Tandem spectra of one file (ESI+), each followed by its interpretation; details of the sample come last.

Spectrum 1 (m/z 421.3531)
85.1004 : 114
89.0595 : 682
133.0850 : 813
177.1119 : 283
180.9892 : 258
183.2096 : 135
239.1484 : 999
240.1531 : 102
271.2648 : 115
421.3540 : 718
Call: Ion C23H49O6+, likely [M+H]+ of C23H48O6; structure open. Class: Organooxygen compounds. (p = 0.94). Retention 6.8 min.
Peak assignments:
421.3540 = precursor
239.1484 = C10H23O6+
183.2096 = C13H27+
85.1004 = C6H13+
Ranked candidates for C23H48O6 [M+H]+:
2-[2-[2-[2-(2-tridecoxyethoxy)ethoxy]ethoxy]ethoxy]ethanol, CCCCCCCCCCCCCOCCOCCOCCOCCOCCO 0.46
CC(C)CC(C)CC(C)CC(C)COCCOCCOCCOCCOCCO 0.04
CC(C)CC(C)CCCC(C)CCOCCOCCOCCOCCOCCO 0.03
other 0.47

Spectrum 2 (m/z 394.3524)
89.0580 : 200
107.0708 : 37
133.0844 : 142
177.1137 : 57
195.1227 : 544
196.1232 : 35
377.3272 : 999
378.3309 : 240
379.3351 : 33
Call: Ion C21H48NO5+, likely [M+NH4]+ of C21H44O5; structure open. Class: Organooxygen compounds. (p = 0.92). Retention 6.8 min.
Peak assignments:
377.3272 = C21H45O5+ (loss of NH3)
195.1227 = C8H19O5+
Ranked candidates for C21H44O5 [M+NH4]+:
2-[2-[2-(2-tridecoxyethoxy)ethoxy]ethoxy]ethanol, CCCCCCCCCCCCCOCCOCCOCCOCCO 0.26
2-[2-[2-[2-(11-methyldodecoxy)ethoxy]ethoxy]ethoxy]ethanol, CC(C)CCCCCCCCCCOCCOCCOCCOCCO 0.03
other 0.71

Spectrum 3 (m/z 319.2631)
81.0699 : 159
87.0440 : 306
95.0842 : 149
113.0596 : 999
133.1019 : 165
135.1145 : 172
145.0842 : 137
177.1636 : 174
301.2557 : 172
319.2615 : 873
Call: The ion is C21H35O2+. (p = 1.00). Retention 7.1 min.
Peak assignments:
319.2615 = precursor
177.1636 = C13H21+
113.0596 = C6H9O2+
87.0440 = C4H7O2+
81.0699 = C6H9+
Ranked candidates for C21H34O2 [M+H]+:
3alpha-hydroxy-5alpha-pregnan-20-one, CC(=O)C1CCC2C3CCC4CC(O)CCC4(C)C3CCC12C 0.10
CC(=CC(=O)O)CCC1(C)C(C)CCC2(C)C(C)=CCCC21C 0.04
CC(=CCC(=O)O)CCC1C(C)=CCC2C(C)(C)CCCC12C 0.04
other 0.82

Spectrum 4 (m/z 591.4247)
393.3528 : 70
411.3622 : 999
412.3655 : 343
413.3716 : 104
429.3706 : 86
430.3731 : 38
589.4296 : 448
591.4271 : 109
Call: Ion C35H59O7+, likely [M+H]+ of C35H58O7; structure open. (p = 0.93). Retention 7.1 min.
Peak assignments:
591.4271 = precursor
429.3706 = C29H49O2+
411.3622 = C29H47O+
393.3528 = C29H45+
Ranked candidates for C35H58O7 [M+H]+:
CCC(CCC(C)C1CCC2C3C(=O)C=C4CC(OC5OC(CO)C(O)C(O)C5O)CCC4(C)C3CCC12C)C(C)C 0.47
other 0.53

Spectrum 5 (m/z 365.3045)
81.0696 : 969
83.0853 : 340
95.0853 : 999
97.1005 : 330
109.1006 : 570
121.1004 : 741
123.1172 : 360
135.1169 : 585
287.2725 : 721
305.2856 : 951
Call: The ion is C23H41O3+. (p = 1.00). Retention 7.2 min.
Peak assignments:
287.2725 = C21H35+ (loss of C2H6O3)
135.1169 = C10H15+
123.1172 = C9H15+
121.1004 = C9H13+
109.1006 = C8H13+
97.1005 = C7H13+
95.0853 = C7H11+
83.0853 = C6H11+
81.0696 = C6H9+

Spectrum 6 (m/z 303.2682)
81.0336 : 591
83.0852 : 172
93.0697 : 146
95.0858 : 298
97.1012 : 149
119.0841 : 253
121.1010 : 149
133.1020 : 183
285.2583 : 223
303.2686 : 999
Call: The ion is C21H35O+. (p = 1.00). Retention 7.2 min.
Peak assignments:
303.2686 = precursor
285.2583 = C21H33+ (loss of H2O)
121.1010 = C9H13+
97.1012 = C7H13+
95.0858 = C7H11+
93.0697 = C7H9+
83.0852 = C6H11+
81.0336 = C5H5O+
Ranked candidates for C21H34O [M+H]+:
2-[(8Z,11Z)-heptadeca-8,11-dienyl]furan, CCCCCC=CCC=CCCCCCCCc1ccco1 0.11
other 0.89

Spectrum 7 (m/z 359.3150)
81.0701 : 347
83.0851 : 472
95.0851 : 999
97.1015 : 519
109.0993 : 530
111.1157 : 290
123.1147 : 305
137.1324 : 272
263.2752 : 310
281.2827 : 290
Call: Ion C21H43O4+, likely [M+H]+ of C21H42O4; structure open. Class: Fatty Acyls. (p = 0.96). Retention 7.5 min.
Peak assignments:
281.2827 = C19H37O+ (loss of C2H6O3)
137.1324 = C10H17+
111.1157 = C8H15+
97.1015 = C7H13+
95.0851 = C7H11+
83.0851 = C6H11+
81.0701 = C6H9+
Ranked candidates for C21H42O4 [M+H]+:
CCCCCCCCCCCCCCCC(O)CC(O)COC(C)=O (in silico) 0.15
other 0.85

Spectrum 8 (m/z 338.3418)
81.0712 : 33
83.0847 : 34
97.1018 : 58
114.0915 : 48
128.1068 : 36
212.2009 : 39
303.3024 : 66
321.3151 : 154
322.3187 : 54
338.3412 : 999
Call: Ion C22H44NO+, likely [M+H]+ of C22H43NO; structure open. Class: Fatty Acyls. (p = 0.96). Retention 8.3 min.
Peak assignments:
338.3412 = precursor
321.3151 = C22H41O+ (loss of NH3)
303.3024 = C22H39+ (loss of H2O + NH3)
212.2009 = C13H26NO+
128.1068 = C7H14NO+
114.0915 = C6H12NO+
97.1018 = C7H13+
83.0847 = C6H11+

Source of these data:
Species: Homo sapiens
Mass spectrometer: maXis
Sample metadata: material: feces
Title: Danone fermentation study
Accession: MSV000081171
